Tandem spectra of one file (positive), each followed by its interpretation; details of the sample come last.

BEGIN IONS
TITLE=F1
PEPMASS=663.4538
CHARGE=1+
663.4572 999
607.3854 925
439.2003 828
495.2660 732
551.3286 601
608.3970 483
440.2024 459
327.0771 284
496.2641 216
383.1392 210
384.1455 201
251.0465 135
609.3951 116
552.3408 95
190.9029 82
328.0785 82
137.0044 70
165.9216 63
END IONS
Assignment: Ion C42H64O4P+; neutral C42H63O4P, RDBE 12; structure open. Observed at 574 s.
Peak assignments: 663.4572 = C42H64O4P+ (precursor); 608.3970 = C38H57O4P+•; 607.3854 = C38H56O4P+ (C4H8 lost); 551.3286 = C34H48O4P+; 495.2660 = C30H40O4P+; 439.2003 = C26H32O4P+; 384.1455 = C22H25O4P+•; 383.1392 = C22H24O4P+

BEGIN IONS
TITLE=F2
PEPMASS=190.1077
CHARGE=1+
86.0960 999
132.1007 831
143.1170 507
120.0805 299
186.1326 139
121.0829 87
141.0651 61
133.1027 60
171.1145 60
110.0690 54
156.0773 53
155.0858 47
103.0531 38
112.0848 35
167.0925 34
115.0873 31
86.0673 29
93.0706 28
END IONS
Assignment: The ion is C8H16NO4+. Likely class: Carboxylic acids and derivatives. Observed at 34 s.
Peak assignments: 132.1007 = C6H14NO2+ (C2H2O2 lost); 86.0960 = C5H12N+

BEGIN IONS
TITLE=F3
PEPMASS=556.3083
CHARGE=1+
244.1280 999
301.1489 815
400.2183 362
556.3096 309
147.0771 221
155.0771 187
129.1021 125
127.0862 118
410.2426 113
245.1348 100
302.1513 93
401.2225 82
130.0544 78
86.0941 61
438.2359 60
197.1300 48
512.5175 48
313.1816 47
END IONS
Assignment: Likely formula C24H41N7O8 ([M+H]+, ion C24H42N7O8+). Observed at 85 s.
Peak assignments: 556.3096 = C24H42N7O8+ (precursor); 410.2426 = C22H30N6O2+•; 301.1489 = C12H21N4O5+; 245.1348 = C8H17N6O3+; 197.1300 = C15H17+; 147.0771 = C8H9N3+•; 127.0862 = C6H11N2O+

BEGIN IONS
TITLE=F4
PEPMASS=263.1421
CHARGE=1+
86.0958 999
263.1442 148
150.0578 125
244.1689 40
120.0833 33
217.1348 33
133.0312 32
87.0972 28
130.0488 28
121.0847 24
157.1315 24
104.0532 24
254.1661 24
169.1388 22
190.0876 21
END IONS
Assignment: Level 3: C11H22N2O3S | [M+H]+ | H-Ile-Met-OH or isomer | CCC(C)C(N)C(=O)NC(CCSC)C(=O)O Alternative with the same formula: Leu-met (CSCCC(NC(=O)C(N)CC(C)C)C(=O)O). Class: Organic acids and derivatives / Carboxylic acids and derivatives. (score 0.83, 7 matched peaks). Observed at 55 s.
Peak assignments: 217.1348 = C10H21N2OS+ (CH2O2 lost); 150.0578 = C5H12NO2S+; 133.0312 = C5H9O2S+; 130.0488 = C5H8NO3+; 104.0532 = C4H10NS+; 86.0958 = C5H12N+

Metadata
MS platform: maXis
Sample: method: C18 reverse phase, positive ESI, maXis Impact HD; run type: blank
Data set: HMP cultures full set
Tags: bacteria, cultures, gut
